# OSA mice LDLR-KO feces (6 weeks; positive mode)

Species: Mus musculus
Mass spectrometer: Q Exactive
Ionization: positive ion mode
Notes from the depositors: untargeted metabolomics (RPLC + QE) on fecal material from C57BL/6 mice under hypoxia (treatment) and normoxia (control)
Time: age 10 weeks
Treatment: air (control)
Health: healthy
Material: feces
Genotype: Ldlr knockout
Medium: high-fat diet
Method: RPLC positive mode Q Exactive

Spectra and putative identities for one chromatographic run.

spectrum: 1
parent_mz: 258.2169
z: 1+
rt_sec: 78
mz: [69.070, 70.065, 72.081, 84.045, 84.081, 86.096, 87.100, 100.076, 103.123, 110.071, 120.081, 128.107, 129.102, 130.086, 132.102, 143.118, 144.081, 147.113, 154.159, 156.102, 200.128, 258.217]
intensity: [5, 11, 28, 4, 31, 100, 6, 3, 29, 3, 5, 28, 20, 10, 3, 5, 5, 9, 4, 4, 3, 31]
assignment: ["C5H9+", "C4H8N+", "C4H10N+", "C4H6NO+", "C5H10N+", "C5H12N+", null, "C5H10NO+", null, null, "C8H10N+", "C7H14NO+", "C6H13N2O+", "C6H12NO2+", "C6H14NO2+", "C7H15N2O+", null, "C6H15N2O2+", null, null, null, "C13H28N3O2+ precursor"]
Result: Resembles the [M+H]+ spectrum of isoleucyl-lysine (CCC(C)C(N)C(=O)NC(CCCCN)C(=O)O, m/z 260.1969); the precursor differs by +CH2 -O. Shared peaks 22, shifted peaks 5. Formula C13H27N3O2, [M+H]+. Treat the relationship as a lead only.

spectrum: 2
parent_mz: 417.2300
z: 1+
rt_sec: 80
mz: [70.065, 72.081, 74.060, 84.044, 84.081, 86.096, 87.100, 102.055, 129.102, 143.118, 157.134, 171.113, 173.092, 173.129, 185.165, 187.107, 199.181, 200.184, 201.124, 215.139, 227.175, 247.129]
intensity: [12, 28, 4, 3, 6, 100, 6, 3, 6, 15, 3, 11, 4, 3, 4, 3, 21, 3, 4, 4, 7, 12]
assignment: ["C4H8N+", "C4H10N+", null, null, "C5H10N+", "C5H12N+", null, null, "C6H13N2O+", "C7H15N2O+", null, "C8H15N2O2+", null, null, null, null, "C11H23N2O+", null, null, null, "C12H23N2O2+", "C10H19N2O5+"]
Result: C18H33N4O7+; most likely C18H32N4O7 as [M+H]+. No structure assigned. Likely class: Polypeptides.

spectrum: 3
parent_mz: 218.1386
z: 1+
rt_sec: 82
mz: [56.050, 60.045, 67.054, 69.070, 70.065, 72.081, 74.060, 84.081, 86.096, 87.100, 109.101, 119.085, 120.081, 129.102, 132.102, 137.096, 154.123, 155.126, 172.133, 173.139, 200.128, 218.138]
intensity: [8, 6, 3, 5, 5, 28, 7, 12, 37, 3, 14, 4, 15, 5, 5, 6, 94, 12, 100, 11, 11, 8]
assignment: ["C3H6N+", "C2H6NO+", null, "C5H9+", "C4H8N+", "C4H10N+", "C3H8NO+", "C5H10N+", "C5H12N+", null, "C8H13+", null, "C8H10N+", null, "C6H14NO2+", "C9H13O+", "C9H16NO+", null, "C9H18NO2+", null, "C10H18NO3+", "C10H20NO4+ precursor"]
Result: Composition C10H20NO4+; not identified further. Likely class: Carboxylic acids and derivatives.

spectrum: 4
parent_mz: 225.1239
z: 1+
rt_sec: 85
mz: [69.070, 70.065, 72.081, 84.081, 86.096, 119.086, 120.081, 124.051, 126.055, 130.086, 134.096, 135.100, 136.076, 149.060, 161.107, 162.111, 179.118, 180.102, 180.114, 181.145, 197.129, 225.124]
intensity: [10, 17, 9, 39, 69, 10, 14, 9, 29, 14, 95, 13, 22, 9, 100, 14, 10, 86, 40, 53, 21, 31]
assignment: ["C5H9+", "C4H8N+", "C4H10N+", "C5H10N+", "C5H12N+", "C9H11+", "C8H10N+", null, "C6H8NO2+", "C6H12NO2+", "C9H12N+", null, "C8H10NO+", "C9H9O2+", "C10H13N2+", null, "C10H15N2O+", "C10H14NO2+", null, null, "C10H17N2O2+", "C11H17N2O3+ precursor"]
Result: C11H17N2O3+; most likely C11H16N2O3 as [M+H]+. No structure assigned.

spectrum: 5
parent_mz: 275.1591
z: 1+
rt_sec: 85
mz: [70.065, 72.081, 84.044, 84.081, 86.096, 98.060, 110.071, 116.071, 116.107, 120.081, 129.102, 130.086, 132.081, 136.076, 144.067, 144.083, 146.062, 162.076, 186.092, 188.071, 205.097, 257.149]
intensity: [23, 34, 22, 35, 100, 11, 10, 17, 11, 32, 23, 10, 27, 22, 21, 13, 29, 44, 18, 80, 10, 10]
assignment: ["C4H8N+", "C4H10N+", "C4H6NO+", "C5H10N+", "C5H12N+", "C5H8NO+", null, "C5H10NO2+", "C6H14NO+", "C8H10N+", "C6H13N2O+", "C6H12NO2+", "C9H10N+", "C8H10NO+", null, null, null, "C6H12NO4+", "C12H12NO+", null, "C11H13N2O2+", "C12H21N2O4+"]
Result: C12H23N2O5+; most likely C12H22N2O5 as [M+H]+. No structure assigned. Likely class: Carboxylic acids and derivatives.

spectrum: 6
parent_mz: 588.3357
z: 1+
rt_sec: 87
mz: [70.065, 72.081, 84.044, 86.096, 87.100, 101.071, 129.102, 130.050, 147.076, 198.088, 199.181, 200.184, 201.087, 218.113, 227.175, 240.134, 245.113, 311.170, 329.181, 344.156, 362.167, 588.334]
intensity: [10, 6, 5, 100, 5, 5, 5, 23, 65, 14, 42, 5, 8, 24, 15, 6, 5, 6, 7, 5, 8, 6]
assignment: ["C4H8N+", "C4H10N+", "C4H6NO+", "C5H12N+", null, "C4H9N2O+", "C6H13N2O+", "C5H8NO3+", "C5H11N2O3+", "C8H12N3O3+", "C11H23N2O+", null, null, null, "C12H23N2O2+", "C11H18N3O3+", null, null, null, "C13H22N5O6+", "C13H24N5O7+", "C25H46N7O9+ precursor"]
Result: C25H46N7O9+; most likely C25H45N7O9 as [M+H]+. No structure assigned. Likely class: Polypeptides.

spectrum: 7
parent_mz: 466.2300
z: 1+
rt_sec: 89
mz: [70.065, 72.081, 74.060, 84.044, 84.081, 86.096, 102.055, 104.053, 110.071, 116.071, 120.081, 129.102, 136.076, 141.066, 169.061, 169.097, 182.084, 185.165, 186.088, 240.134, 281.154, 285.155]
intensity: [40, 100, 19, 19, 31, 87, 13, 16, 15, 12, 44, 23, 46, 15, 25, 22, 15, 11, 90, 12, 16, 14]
assignment: ["C4H8N+", "C4H10N+", "C3H8NO+", "C4H6NO+", "C5H10N+", "C5H12N+", "C4H8NO2+", null, "C5H8N3+", "C5H10NO2+", "C8H10N+", "C6H13N2O+", "C8H10NO+", "C6H9N2O2+", "C7H9N2O3+", "C8H13N2O2+", null, "C10H21N2O+", "C7H12N3O3+", "C11H18N3O3+", null, "C12H21N4O4+"]
Result: C21H32N5O7+; most likely C21H31N5O7 as [M+H]+. No structure assigned.

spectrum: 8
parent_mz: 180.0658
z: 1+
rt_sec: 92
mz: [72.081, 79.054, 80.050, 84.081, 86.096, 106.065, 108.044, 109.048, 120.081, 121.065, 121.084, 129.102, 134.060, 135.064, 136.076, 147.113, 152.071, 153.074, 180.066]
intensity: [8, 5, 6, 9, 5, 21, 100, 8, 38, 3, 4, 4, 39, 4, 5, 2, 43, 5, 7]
assignment: [null, "C6H7+", "C5H6N+", null, null, "C7H8N+", "C6H6NO+", null, null, null, null, null, "C8H8NO+", null, "C8H10NO+", null, "C8H10NO2+", null, "C9H10NO3+ precursor"]
Result: Composition C9H10NO3+; not identified further.
Ranked candidates: 2-[2-formyl-5-(hydroxymethyl)pyrrol-1-yl]propanoic acid, CC(C(=O)O)n1c(C=O)ccc1CO as [M+H-H2O]+ (in silico) 0.12 | CC1C(=O)OCc2ccc(C=O)n21 as [M+H]+ 0.08 | something else 0.80

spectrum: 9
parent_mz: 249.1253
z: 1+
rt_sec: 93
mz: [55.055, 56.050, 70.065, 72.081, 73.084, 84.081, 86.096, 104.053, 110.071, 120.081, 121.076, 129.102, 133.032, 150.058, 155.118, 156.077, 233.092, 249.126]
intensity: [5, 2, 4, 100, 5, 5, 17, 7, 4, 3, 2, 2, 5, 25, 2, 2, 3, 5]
assignment: ["C4H7+", "C3H6N+", "C4H8N+", "C4H10N+ valine immonium", null, "C5H10N+", "C5H12N+", "C4H10NS+", null, null, null, null, "C5H9O2S+ from *C(CCSC)C(=O)O", "C5H12NO2S+ from *NC(CCSC)C(=O)O", "C8H15N2O+", null, null, "C10H21N2O3S+ precursor"]
Result: [M+H]+ of C10H20N2O3S; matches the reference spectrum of CSCCC(NC(=O)C(N)C(C)C)C(=O)O. Belongs to Organic acids and derivatives / Carboxylic acids and derivatives.

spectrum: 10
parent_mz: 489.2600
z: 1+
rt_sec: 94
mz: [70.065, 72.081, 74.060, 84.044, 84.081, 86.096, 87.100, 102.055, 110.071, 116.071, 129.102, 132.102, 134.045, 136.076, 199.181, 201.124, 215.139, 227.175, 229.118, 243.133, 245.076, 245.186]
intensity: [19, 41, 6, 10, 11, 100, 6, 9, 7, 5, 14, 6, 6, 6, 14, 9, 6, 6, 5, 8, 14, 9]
assignment: ["C4H8N+", "C4H10N+", "C3H8NO+", "C4H6NO+", "C5H10N+", "C5H12N+", null, "C4H8NO2+", "C5H8N3+", "C5H10NO2+", "C6H13N2O+", "C6H14NO2+", "C4H8NO4+", "C8H10NO+", "C11H23N2O+", "C9H17N2O3+", "C10H19N2O3+", "C12H23N2O2+", "C10H17N2O4+", "C11H19N2O4+", "C9H13N2O6+", "C12H25N2O3+"]
Result: Composition C21H37N4O9+; not identified further.

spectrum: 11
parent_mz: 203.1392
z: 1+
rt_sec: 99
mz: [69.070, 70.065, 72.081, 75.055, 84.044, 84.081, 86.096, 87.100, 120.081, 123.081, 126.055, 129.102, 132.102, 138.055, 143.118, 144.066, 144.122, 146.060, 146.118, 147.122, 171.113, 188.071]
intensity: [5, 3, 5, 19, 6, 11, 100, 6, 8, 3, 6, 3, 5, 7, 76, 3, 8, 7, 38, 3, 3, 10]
assignment: ["C5H9+", "C4H8N+", "C4H10N+", "C2H7N2O+", "C4H6NO+", "C5H10N+", "C5H12N+", null, "C8H10N+", null, null, "C6H13N2O+", "C6H14NO2+", null, "C7H15N2O+", "C6H10NO3+", null, null, "C7H16NO2+", null, "C8H15N2O2+", null]
Result: Level 3: related to the [M+H]+ ion of Gly-Ile, CCC(C)C(NC(=O)CN)C(=O)O, with +CH2 (+14.0157 Da). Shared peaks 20, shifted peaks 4. Formula C9H18N2O3, [M+H]+. Most simply one more CH2 (methylated form or homolog), position undetermined. The link is tentative.

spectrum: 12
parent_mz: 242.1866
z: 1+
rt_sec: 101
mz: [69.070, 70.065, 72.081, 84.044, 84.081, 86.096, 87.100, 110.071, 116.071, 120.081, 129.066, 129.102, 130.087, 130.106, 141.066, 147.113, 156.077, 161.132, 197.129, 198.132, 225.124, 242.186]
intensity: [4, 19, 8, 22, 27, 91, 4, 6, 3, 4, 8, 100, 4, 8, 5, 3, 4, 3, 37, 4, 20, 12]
assignment: [null, "C4H8N+", "C4H10N+", "C4H6NO+", "C5H10N+", "C5H12N+", null, "C5H8N3+", null, "C8H10N+", "C5H9N2O2+", "C6H13N2O+", null, null, "C6H9N2O2+", null, null, null, "C10H17N2O2+", null, null, "C12H24N3O2+ precursor"]
Result: Composition C12H24N3O2+; not identified further. Likely class: Carboxylic acids and derivatives.

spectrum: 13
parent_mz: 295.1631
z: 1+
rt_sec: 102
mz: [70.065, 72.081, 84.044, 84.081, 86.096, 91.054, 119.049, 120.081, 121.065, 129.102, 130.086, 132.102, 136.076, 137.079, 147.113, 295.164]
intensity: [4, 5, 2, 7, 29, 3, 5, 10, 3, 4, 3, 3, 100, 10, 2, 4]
assignment: ["C4H8N+", "C4H10N+", "C4H6NO+", "C5H10N+", "C5H12N+", "C7H7+", "C8H7O+", "C8H10N+", "C8H9O+", "C6H13N2O+", "C6H12NO2+", "C6H14NO2+", "C8H10NO+", null, null, "C15H23N2O4+ precursor"]
Result: C15H22N2O4, seen as [M+H]+. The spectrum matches H-Tyr-Leu-OH, CC(C)CC(NC(=O)C(N)Cc1ccc(O)cc1)C(=O)O (MSI level 2). Alternative with the same formula: H-Tyr-Ile-OH (CCC(C)C(NC(=O)C(N)Cc1ccc(O)cc1)C(=O)O). Class: Carboxylic acids and derivatives.

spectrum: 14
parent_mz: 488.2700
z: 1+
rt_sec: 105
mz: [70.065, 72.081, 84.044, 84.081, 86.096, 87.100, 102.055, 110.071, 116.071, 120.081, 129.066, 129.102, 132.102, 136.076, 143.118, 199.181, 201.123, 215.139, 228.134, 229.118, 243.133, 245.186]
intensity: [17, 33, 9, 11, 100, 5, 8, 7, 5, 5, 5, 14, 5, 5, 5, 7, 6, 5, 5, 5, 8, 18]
assignment: ["C4H8N+", "C4H10N+", "C4H6NO+", "C5H10N+", "C5H12N+", null, "C4H8NO2+", "C5H8N3+", "C5H10NO2+", "C8H10N+", "C5H9N2O2+", "C6H13N2O+", "C6H14NO2+", "C8H10NO+", "C7H15N2O+", "C11H23N2O+", "C9H17N2O3+", "C10H19N2O3+", "C10H18N3O3+", "C10H17N2O4+", "C11H19N2O4+", "C12H25N2O3+"]
Result: Composition C21H38N5O8+; not identified further.

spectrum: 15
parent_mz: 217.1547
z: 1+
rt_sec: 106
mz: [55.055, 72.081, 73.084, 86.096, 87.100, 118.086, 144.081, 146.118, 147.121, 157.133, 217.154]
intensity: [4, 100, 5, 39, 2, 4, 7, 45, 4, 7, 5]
assignment: ["C4H7+", "C4H10N+", null, "C5H12N+", null, "C5H12NO2+", null, null, null, null, "C10H21N2O3+ precursor"]
Result: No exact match. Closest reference: ValylIsoleucine, CCC(C)C(NC(=O)C(N)C(C)C)C(=O)O ([M+H]+ 231.1703), shifted by -14.0157 (-CH2). 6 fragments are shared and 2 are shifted. So [M+H]+ of C10H20N2O3. Probably one CH2 fewer (demethylated form or lower homolog); the site is not known. Treat the relationship as a lead only.

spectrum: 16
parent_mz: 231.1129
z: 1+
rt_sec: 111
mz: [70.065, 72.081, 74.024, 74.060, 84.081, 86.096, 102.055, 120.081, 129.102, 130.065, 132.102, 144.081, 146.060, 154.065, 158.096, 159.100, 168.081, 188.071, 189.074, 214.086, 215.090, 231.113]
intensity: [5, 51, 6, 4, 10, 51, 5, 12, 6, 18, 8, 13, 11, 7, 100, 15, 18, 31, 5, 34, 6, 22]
assignment: [null, null, "C2H4NO2+", null, null, null, "C4H8NO2+", null, null, "C9H8N+", null, "C10H10N+", "C9H8NO+", "C11H8N+", "C11H12N+", null, "C12H10N+", "C11H10NO2+", null, "C13H12NO2+", null, "C13H15N2O2+ precursor"]
Result: C13H14N2O2, [M+H]+: Tetrahydroharman-3-carboxylic acid or an isomer (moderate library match). CC1NC(C(=O)O)Cc2c1[nH]c1ccccc21. Class: Alkaloids and derivatives / Harmala alkaloids.

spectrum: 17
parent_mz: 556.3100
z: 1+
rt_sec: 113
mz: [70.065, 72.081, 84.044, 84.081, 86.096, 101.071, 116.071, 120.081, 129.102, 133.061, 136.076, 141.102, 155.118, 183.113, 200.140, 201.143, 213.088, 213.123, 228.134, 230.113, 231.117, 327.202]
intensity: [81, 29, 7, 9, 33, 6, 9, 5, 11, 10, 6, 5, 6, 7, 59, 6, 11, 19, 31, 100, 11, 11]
assignment: ["C4H8N+", "C4H10N+", "C4H6NO+", "C5H10N+", "C5H12N+", "C4H9N2O+", "C5H10NO2+", "C8H10N+", "C6H13N2O+", "C4H9N2O3+", "C8H10NO+", "C7H13N2O+", "C8H15N2O+", "C9H15N2O2+", "C9H18N3O2+", null, null, "C10H17N2O3+", "C10H18N3O3+", null, null, null]
Result: C24H42N7O8+; most likely C24H41N7O8 as [M+H]+. No structure assigned.
Ranked candidates for C24H41N7O8 [M+H]+: CCC(C)C(NC(=O)C(N)CC(N)=O)C(=O)NC(C(=O)N1CCCC1C(=O)NC(CC(N)=O)C(=O)O)C(C)C (in silico) 0.12 | CC(C)CC(NC(=O)C(N)CC(N)=O)C(=O)NC(C(=O)N1CCCC1C(=O)NC(CC(N)=O)C(=O)O)C(C)C (in silico) 0.03 | something else 0.85

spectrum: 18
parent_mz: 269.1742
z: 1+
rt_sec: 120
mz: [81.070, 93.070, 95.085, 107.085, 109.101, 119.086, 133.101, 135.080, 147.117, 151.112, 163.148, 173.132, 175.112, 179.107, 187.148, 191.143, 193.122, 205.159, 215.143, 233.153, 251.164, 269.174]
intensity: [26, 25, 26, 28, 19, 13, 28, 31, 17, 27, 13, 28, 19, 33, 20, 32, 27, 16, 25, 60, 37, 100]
assignment: ["C6H9+", "C7H9+", "C7H11+", "C8H11+", "C8H13+", "C9H11+", "C10H13+", "C9H11O+", "C11H15+", null, "C12H19+", "C13H17+", "C12H15O+", null, "C14H19+", "C13H19O+", null, "C14H21O+", "C15H19O+", "C15H21O2+", "C15H23O3+", "C15H25O4+ precursor"]
Result: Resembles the [M+H]+ spectrum of Verrucarol (CC1=CC2OC3CC(O)C(C)(C2(CO)CC1)C31CO1, m/z 267.1591); the precursor differs by +H2. (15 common, 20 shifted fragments) So [M+H]+ of C15H24O4. The link is tentative.

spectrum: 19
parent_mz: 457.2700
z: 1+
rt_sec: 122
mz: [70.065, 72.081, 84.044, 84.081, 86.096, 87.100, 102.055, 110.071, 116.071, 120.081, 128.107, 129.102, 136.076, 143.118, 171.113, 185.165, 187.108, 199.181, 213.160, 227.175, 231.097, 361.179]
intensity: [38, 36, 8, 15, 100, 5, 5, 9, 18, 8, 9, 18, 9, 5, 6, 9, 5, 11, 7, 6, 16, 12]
assignment: ["C4H8N+", "C4H10N+", "C4H6NO+", "C5H10N+", "C5H12N+", null, "C4H8NO2+", "C5H8N3+", "C5H10NO2+", "C8H10N+", "C7H14NO+", "C6H13N2O+", "C8H10NO+", "C7H15N2O+", "C8H15N2O2+", "C10H21N2O+", "C8H15N2O3+", "C11H23N2O+", "C11H21N2O2+", "C12H23N2O2+", "C9H15N2O5+", "C19H25N2O5+"]
Result: C21H37N4O7+; most likely C21H36N4O7 as [M+H]+. No structure assigned.

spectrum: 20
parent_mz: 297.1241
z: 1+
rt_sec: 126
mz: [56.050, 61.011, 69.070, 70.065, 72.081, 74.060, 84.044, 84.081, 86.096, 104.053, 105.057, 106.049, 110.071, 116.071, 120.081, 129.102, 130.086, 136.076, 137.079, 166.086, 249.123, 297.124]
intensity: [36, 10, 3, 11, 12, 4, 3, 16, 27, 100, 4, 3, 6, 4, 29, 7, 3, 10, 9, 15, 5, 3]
assignment: ["C3H6N+", "C2H5S+", null, "C4H8N+", "C4H10N+", "C3H8NO+", "C4H6NO+", "C5H10N+", "C5H12N+", "C4H10NS+", null, null, null, "C5H10NO2+", "C8H10N+", null, null, null, null, "C9H12NO2+", "C13H17N2O3+", "C14H21N2O3S+ precursor"]
Result: C14H20N2O3S, [M+H]+: H-Met-Phe-OH or an isomer (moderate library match). CSCCC(N)C(=O)NC(Cc1ccccc1)C(=O)O
